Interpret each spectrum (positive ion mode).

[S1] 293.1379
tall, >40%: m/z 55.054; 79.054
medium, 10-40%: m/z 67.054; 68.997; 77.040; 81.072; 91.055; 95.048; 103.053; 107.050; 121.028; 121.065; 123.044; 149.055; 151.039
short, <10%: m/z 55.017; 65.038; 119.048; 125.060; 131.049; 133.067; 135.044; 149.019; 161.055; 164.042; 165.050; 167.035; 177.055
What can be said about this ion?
C16H20O5, [M+H]+: curvularin or an isomer (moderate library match). CC1CCCCCC(=O)c2c(O)cc(O)cc2CC(=O)O1. (Phenylpropanoids and polyketides > Macrolides and analogues). It comes off at 7.3 min.
Peaks:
55.017 = C3H3O+
55.054 = C4H7+
67.054 = C5H7+
68.997 = C3HO2+
79.054 = C6H7+
95.048 = C6H7O+
107.050 = C7H7O+
119.048 = C8H7O+
121.028 = C7H5O2+
121.065 = C8H9O+
123.044 = C7H7O2+
125.060 = C7H9O2+
135.044 = C8H7O2+
151.039 = C8H7O3+
177.055 = C10H9O3+

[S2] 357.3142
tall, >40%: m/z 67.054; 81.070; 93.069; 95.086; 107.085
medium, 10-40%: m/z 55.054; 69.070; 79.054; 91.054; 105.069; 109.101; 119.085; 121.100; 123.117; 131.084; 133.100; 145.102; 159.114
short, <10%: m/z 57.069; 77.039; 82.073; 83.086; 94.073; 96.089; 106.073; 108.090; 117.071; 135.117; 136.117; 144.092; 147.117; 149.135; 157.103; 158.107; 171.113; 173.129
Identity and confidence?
Composition C25H41O+; not identified further. It comes off at 7.9 min.
Peaks:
55.054 = C4H7+
57.069 = C4H9+
67.054 = C5H7+
69.070 = C5H9+
77.039 = C6H5+
79.054 = C6H7+
81.070 = C6H9+
83.086 = C6H11+
91.054 = C7H7+
93.069 = C7H9+
95.086 = C7H11+
105.069 = C8H9+
107.085 = C8H11+
109.101 = C8H13+
117.071 = C9H9+
119.085 = C9H11+
123.117 = C9H15+
131.084 = C10H11+
133.100 = C10H13+
135.117 = C10H15+
145.102 = C11H13+
147.117 = C11H15+

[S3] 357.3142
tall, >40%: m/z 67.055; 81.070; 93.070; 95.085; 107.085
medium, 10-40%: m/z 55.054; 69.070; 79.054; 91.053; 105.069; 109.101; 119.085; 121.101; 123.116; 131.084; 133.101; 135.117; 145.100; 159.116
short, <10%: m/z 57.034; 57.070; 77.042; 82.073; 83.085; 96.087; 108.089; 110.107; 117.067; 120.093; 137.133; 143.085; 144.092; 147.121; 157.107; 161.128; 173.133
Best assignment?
Composition C25H41O+; not identified further. It comes off at 8.1 min.
Peaks:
55.054 = C4H7+
57.034 = C3H5O+
57.070 = C4H9+
67.055 = C5H7+
69.070 = C5H9+
79.054 = C6H7+
81.070 = C6H9+
83.085 = C6H11+
91.053 = C7H7+
93.070 = C7H9+
95.085 = C7H11+
105.069 = C8H9+
107.085 = C8H11+
109.101 = C8H13+
119.085 = C9H11+
121.101 = C9H13+
123.116 = C9H15+
131.084 = C10H11+
133.101 = C10H13+
135.117 = C10H15+
143.085 = C11H11+
145.100 = C11H13+
159.116 = C12H15+
173.133 = C13H17+

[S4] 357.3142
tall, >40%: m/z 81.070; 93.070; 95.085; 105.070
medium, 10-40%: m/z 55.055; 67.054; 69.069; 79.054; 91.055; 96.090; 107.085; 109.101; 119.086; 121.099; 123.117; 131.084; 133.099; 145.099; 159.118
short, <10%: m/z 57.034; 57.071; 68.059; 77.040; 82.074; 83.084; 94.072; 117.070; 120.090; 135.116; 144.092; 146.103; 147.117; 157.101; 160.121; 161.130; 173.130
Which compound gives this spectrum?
Composition C25H41O+; not identified further. It comes off at 7.9 min.
Peaks:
55.055 = C4H7+
57.034 = C3H5O+
67.054 = C5H7+
69.069 = C5H9+
79.054 = C6H7+
81.070 = C6H9+
91.055 = C7H7+
93.070 = C7H9+
95.085 = C7H11+
105.070 = C8H9+
107.085 = C8H11+
109.101 = C8H13+
117.070 = C9H9+
119.086 = C9H11+
123.117 = C9H15+
135.116 = C10H15+
147.117 = C11H15+
157.101 = C12H13+
159.118 = C12H15+

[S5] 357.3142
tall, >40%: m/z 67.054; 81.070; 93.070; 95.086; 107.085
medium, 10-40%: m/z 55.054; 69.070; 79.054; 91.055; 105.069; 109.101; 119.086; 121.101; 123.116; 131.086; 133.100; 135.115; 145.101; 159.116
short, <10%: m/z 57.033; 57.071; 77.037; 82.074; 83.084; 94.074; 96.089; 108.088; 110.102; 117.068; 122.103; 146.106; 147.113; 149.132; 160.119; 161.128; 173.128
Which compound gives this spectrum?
Composition C25H41O+; not identified further. It comes off at 8.0 min.
Peaks:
55.054 = C4H7+
57.033 = C3H5O+
57.071 = C4H9+
67.054 = C5H7+
69.070 = C5H9+
79.054 = C6H7+
81.070 = C6H9+
83.084 = C6H11+
91.055 = C7H7+
93.070 = C7H9+
95.086 = C7H11+
105.069 = C8H9+
107.085 = C8H11+
109.101 = C8H13+
119.086 = C9H11+
121.101 = C9H13+
123.116 = C9H15+
131.086 = C10H11+
133.100 = C10H13+
145.101 = C11H13+
149.132 = C11H17+
159.116 = C12H15+

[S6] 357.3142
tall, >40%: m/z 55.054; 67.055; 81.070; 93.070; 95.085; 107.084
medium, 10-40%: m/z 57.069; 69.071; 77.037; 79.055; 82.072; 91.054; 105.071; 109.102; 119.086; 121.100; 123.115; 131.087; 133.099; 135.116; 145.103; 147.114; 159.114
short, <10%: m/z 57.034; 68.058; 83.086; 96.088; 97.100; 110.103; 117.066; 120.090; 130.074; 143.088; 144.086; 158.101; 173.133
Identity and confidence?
Composition C25H41O+; not identified further. It comes off at 7.8 min.
Peaks:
55.054 = C4H7+
57.034 = C3H5O+
57.069 = C4H9+
67.055 = C5H7+
69.071 = C5H9+
79.055 = C6H7+
81.070 = C6H9+
83.086 = C6H11+
91.054 = C7H7+
93.070 = C7H9+
95.085 = C7H11+
97.100 = C7H13+
107.084 = C8H11+
109.102 = C8H13+
119.086 = C9H11+
121.100 = C9H13+
131.087 = C10H11+
135.116 = C10H15+
173.133 = C13H17+

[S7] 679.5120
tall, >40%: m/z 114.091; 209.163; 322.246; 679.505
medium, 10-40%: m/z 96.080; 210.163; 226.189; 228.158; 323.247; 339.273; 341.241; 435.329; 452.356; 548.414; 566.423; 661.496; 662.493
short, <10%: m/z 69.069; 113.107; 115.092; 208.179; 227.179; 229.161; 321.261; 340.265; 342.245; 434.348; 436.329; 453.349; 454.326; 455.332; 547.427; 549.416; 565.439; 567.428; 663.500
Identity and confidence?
Unknown. It comes off at 6.6 min.

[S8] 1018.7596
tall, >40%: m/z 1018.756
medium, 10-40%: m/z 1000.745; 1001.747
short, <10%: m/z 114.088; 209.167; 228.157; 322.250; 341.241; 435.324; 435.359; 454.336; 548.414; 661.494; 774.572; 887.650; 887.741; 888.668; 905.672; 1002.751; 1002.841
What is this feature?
Not annotated. It comes off at 6.9 min.

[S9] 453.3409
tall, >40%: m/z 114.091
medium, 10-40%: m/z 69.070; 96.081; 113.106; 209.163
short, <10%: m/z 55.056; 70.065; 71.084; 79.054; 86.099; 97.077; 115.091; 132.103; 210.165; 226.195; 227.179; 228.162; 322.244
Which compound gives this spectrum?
Composition C24H45N4O4+; not identified further. Class: Lactams. It comes off at 5.5 min.
Peaks:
69.070 = C5H9+
79.054 = C6H7+
96.081 = C6H10N+
97.077 = C5H9N2+
113.106 = C6H13N2+
114.091 = C6H12NO+
227.179 = C17H23+

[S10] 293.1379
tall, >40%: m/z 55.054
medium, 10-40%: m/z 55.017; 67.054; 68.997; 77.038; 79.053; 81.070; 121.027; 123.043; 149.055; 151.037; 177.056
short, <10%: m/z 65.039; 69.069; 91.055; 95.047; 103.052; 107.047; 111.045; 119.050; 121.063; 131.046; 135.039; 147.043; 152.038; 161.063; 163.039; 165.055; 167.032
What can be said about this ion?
[M+H]+ of C16H20O5. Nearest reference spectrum curvularin, CC1CCCCCC(=O)c2c(O)cc(O)cc2CC(=O)O1; the fit is partial, so an isomer is as likely. Compound class: Phenylpropanoids and polyketides > Macrolides and analogues. It comes off at 7.2 min.
Peaks:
55.017 = C3H3O+
55.054 = C4H7+
67.054 = C5H7+
68.997 = C3HO2+
69.069 = C5H9+
79.053 = C6H7+
81.070 = C6H9+
91.055 = C7H7+
111.045 = C6H7O2+
119.050 = C8H7O+
123.043 = C7H7O2+
147.043 = C9H7O2+
163.039 = C9H7O3+
165.055 = C9H9O3+

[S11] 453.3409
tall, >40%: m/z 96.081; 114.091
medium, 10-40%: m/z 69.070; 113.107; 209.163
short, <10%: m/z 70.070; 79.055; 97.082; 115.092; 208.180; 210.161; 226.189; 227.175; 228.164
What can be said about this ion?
Composition C24H45N4O4+; not identified further. Class: Lactams. It comes off at 5.5 min.
Peaks:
69.070 = C5H9+
79.055 = C6H7+
96.081 = C6H10N+
113.107 = C6H13N2+
114.091 = C6H12NO+
210.161 = C11H20N3O+
226.189 = C12H24N3O+
227.175 = C12H23N2O2+

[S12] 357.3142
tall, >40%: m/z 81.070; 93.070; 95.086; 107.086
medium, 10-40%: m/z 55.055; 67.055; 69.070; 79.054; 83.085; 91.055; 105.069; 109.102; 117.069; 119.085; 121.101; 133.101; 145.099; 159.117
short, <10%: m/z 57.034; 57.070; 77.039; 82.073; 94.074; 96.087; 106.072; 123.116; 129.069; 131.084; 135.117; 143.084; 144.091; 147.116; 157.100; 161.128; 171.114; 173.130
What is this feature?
Composition C25H41O+; not identified further. It comes off at 7.9 min.
Peaks:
55.055 = C4H7+
57.034 = C3H5O+
57.070 = C4H9+
67.055 = C5H7+
69.070 = C5H9+
77.039 = C6H5+
79.054 = C6H7+
81.070 = C6H9+
83.085 = C6H11+
91.055 = C7H7+
93.070 = C7H9+
95.086 = C7H11+
105.069 = C8H9+
107.086 = C8H11+
109.102 = C8H13+
117.069 = C9H9+
119.085 = C9H11+
121.101 = C9H13+
123.116 = C9H15+
129.069 = C10H9+
131.084 = C10H11+
133.101 = C10H13+
135.117 = C10H15+
147.116 = C11H15+
159.117 = C12H15+

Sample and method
Study organism: Fungi
MS platform: 6520B Q-TOF LC/MS
Study design: Fungal extracts were analysed by LC-MS/MS for molecular networking in GNPS, aiming at nonribosomal peptide discovery.
Title: Fungi 20211126 Molecular networking parameters
MassIVE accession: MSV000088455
